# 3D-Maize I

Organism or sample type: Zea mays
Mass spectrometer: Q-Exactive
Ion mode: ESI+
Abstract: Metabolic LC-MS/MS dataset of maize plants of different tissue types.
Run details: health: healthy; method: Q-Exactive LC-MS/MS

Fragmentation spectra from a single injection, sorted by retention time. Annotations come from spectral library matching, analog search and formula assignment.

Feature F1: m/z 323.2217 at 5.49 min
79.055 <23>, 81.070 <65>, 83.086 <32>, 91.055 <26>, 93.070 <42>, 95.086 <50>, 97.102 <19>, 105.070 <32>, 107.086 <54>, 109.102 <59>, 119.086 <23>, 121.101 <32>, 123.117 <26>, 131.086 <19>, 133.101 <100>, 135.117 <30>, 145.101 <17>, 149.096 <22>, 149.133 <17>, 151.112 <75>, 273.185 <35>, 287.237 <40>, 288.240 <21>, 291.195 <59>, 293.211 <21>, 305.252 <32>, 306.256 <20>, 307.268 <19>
Composition C19H31O4+; not identified further. Confidence 1.00.

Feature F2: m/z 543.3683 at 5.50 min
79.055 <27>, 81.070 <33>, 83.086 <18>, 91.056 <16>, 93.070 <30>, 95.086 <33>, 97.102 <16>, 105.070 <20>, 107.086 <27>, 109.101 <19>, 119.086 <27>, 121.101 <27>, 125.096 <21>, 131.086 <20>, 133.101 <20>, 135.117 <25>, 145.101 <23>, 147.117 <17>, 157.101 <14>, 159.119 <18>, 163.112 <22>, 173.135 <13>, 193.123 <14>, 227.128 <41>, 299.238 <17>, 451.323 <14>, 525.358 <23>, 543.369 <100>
Composition C33H51O6+; not identified further. Confidence 0.98.

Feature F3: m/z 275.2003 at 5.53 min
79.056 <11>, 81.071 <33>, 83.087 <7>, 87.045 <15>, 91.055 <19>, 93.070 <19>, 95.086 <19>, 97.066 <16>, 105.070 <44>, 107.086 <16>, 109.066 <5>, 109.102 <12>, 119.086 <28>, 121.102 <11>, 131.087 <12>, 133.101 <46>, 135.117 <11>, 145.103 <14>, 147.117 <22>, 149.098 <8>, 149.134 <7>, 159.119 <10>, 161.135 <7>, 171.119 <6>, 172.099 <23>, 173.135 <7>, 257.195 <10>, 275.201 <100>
Composition C18H27O2+; not identified further. Confidence 1.00.

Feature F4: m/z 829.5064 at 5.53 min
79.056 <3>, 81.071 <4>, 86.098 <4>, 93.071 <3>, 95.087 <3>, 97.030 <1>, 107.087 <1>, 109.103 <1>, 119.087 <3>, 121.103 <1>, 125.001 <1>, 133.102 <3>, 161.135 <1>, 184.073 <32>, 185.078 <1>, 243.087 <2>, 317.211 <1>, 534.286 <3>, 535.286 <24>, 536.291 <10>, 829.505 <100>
No annotation.

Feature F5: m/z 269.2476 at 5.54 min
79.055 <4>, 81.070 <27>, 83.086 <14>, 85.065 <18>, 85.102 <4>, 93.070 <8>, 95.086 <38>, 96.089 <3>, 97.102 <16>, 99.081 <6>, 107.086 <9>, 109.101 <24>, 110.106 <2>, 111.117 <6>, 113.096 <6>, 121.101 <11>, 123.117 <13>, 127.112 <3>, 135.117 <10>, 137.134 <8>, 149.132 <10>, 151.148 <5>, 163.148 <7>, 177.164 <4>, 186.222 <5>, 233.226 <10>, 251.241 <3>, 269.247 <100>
Likely formula C17H32O2 ([M+H]+, ion C17H33O2+). Confidence 0.82.

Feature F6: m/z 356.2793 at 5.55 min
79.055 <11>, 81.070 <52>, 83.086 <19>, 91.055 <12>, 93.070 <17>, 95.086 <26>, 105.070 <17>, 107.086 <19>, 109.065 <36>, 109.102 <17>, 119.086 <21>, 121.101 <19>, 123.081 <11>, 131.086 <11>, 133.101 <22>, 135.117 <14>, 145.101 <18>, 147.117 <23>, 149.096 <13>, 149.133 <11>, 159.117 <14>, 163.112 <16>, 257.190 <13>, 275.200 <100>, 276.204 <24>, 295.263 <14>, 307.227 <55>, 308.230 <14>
Likely formula C20H34O4 ([M+NH4]+, ion C20H38NO4+). Confidence 0.93.

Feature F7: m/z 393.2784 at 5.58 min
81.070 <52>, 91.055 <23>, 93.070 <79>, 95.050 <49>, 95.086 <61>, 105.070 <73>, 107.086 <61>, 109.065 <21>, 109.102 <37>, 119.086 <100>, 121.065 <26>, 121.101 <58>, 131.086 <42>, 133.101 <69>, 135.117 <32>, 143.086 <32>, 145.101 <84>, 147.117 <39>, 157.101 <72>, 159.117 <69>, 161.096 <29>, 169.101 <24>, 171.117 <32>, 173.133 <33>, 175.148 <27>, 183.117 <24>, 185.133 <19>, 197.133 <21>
Likely formula C27H36O2 ([M+H]+, ion C27H37O2+). Confidence 0.75.
Possible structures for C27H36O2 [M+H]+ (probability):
  3-hydroxy-10'-apo-alpha-carotenal, CC(C=CC=O)=CC=CC=C(C)C=CC=C(C)C=CC1C(C)=CC(O)CC1(C)C: 37%
  something else: 63%

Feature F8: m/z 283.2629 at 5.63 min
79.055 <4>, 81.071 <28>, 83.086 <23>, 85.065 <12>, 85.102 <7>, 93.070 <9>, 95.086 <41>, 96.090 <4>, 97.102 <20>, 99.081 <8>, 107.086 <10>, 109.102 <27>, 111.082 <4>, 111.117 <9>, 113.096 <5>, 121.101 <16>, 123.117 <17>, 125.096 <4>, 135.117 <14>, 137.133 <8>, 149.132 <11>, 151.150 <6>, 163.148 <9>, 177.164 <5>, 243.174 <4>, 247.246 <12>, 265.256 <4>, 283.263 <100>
Level 3: C18H34O2 | [M+H]+ | FA 18:1 or isomer. Double-bond position and branching are not determined.

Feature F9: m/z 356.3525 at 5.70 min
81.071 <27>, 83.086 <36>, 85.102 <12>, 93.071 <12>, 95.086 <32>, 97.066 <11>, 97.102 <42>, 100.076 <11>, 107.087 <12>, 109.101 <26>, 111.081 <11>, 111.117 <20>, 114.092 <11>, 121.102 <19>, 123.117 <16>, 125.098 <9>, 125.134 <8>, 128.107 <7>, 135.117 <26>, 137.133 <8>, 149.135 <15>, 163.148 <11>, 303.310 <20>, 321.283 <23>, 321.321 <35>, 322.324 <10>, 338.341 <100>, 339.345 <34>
Likely formula C22H45NO2 ([M+H]+, ion C22H46NO2+). Likely class: Fatty Acyls. Confidence 0.88.

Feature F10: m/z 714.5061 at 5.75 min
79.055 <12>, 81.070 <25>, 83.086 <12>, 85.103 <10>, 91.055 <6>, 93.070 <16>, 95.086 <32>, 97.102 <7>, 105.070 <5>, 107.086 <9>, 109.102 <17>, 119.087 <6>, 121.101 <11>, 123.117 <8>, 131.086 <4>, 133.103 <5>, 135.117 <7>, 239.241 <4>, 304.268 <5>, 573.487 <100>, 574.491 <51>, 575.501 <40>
Fragments are those of a phosphatidylethanolamine. Mass fits PE 34:3, C39H72NO8P, as [M+H]+. Only the total of carbons and double bonds is known.

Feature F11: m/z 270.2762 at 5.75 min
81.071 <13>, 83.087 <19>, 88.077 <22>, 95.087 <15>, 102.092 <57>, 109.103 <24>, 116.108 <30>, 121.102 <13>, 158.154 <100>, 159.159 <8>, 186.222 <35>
No confident match or formula.

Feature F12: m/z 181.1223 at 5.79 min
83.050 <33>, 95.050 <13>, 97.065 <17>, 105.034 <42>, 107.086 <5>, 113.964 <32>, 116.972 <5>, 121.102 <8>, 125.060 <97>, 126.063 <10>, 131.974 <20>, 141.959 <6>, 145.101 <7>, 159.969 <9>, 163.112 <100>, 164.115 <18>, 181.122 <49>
Likely formula C11H16O2 ([M+H]+, ion C11H17O2+). Confidence 0.92.
Possible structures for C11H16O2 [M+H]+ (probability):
  3-methyl-1-(7-oxabicyclo[2.2.1]heptan-2-yl)but-2-en-1-one, CC(C)=CC(=O)C1CC2CCC1O2: 6%
  2,2-dimethyl-5,6,7,8-tetrahydro-3H-chromen-4-one, CC1(C)CC(=O)C2=C(CCCC2)O1: 6%
  CC(C)=CC(=O)CC1CCCC1=O (in silico): 3%
  something else: 85%

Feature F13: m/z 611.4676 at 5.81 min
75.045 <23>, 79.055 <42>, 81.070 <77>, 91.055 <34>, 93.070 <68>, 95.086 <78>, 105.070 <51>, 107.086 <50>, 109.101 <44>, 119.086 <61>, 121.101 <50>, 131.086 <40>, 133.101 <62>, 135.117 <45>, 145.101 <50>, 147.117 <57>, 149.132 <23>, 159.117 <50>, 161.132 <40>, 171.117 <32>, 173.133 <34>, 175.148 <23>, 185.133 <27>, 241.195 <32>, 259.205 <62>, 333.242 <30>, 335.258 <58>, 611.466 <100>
Composition C39H63O5+; not identified further. Confidence 0.99.

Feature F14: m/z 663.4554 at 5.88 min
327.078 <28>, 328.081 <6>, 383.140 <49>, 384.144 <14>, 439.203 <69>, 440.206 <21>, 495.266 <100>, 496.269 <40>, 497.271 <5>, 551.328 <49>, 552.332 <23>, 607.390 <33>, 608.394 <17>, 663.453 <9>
[M+H]+, C42H63O4P, CC(C)(C)c1ccc(OP(=O)(Oc2ccc(C(C)(C)C)cc2C(C)(C)C)Oc2ccc(C(C)(C)C)cc2C(C)(C)C)c(C(C)(C)C)c1, Tris(2,4-di-tert-butylphenyl)phosphate [level 2]

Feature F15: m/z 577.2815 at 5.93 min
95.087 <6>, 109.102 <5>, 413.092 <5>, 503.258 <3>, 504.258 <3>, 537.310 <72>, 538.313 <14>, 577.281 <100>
Unknown.

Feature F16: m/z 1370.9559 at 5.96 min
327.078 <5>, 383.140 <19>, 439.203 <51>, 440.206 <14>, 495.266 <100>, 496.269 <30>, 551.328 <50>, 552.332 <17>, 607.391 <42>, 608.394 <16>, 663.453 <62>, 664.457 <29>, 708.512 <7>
Unassigned.

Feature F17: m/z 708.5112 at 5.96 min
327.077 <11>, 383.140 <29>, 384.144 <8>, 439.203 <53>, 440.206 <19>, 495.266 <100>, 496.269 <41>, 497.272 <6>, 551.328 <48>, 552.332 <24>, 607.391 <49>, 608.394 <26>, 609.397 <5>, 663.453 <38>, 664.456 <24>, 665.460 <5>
Unassigned.

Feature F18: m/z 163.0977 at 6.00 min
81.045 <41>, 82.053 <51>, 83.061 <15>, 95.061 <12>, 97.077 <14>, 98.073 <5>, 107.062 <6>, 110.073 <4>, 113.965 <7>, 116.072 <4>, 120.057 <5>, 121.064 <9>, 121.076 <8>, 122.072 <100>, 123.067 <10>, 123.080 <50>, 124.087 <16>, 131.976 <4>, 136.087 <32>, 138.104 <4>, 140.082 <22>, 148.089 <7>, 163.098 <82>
Composition C8H11N4+; not identified further. Confidence 1.00.

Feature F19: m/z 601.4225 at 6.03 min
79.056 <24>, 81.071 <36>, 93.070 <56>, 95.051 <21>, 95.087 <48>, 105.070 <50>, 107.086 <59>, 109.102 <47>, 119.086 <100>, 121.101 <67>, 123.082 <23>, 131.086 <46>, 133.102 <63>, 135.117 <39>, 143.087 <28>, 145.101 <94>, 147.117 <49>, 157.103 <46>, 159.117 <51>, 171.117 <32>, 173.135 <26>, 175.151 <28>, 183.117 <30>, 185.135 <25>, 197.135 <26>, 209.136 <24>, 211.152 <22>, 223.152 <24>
Composition C40H57O4+; not identified further. Likely class: Prenol lipids. Confidence 1.00.

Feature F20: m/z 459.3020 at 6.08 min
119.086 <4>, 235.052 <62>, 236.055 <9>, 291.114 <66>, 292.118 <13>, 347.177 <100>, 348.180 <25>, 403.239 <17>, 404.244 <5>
Likely formula C28H43O3P ([M+H]+, ion C28H44O3P+). Likely class: Benzene and substituted derivatives. Confidence 0.91.
Possible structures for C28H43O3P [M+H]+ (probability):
  bis(2,4-ditert-butylphenyl) hydrogen phosphite, CC(C)(C)c1ccc(OP(O)Oc2ccc(C(C)(C)C)cc2C(C)(C)C)c(C(C)(C)C)c1: 49%
  bis(3,5-ditert-butylphenyl) hydrogen phosphite, CC(C)(C)c1cc(OP(O)Oc2cc(C(C)(C)C)cc(C(C)(C)C)c2)cc(C(C)(C)C)c1: 3%
  bis(3,4-ditert-butylphenyl) hydrogen phosphite, CC(C)(C)c1ccc(OP(O)Oc2ccc(C(C)(C)C)c(C(C)(C)C)c2)cc1C(C)(C)C: 3%
  something else: 45%

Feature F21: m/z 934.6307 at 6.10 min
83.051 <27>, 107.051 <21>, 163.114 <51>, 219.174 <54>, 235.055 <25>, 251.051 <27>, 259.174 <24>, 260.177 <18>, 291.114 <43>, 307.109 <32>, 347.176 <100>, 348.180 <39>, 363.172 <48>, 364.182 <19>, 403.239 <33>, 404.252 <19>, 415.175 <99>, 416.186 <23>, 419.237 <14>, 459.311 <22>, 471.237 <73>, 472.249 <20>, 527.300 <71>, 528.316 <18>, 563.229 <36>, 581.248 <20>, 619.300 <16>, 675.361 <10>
No confident match or formula.

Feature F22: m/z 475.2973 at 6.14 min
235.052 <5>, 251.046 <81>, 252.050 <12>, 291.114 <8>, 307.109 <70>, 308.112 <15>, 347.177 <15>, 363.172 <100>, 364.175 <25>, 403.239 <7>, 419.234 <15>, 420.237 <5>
Likely formula C28H43O4P ([M+H]+, ion C28H44O4P+). Confidence 0.90.
Possible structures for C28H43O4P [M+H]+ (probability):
  bis(2,4-ditert-butylphenyl) hydrogen phosphate, CC(C)(C)c1ccc(OP(=O)(O)Oc2ccc(C(C)(C)C)cc2C(C)(C)C)c(C(C)(C)C)c1: 30%
  bis(2,6-ditert-butylphenyl) hydrogen phosphate, CC(C)(C)c1cccc(C(C)(C)C)c1OP(=O)(O)Oc1c(C(C)(C)C)cccc1C(C)(C)C: 7%
  CC(C)(C)CC(C)(C)c1ccc(OP(=O)(O)Oc2ccc(C(C)(C)CC(C)(C)C)cc2)cc1: 4%
  bis(3,5-ditert-butylphenyl) hydrogen phosphate, CC(C)(C)c1cc(OP(=O)(O)Oc2cc(C(C)(C)C)cc(C(C)(C)C)c2)cc(C(C)(C)C)c1: 3%
  something else: 56%
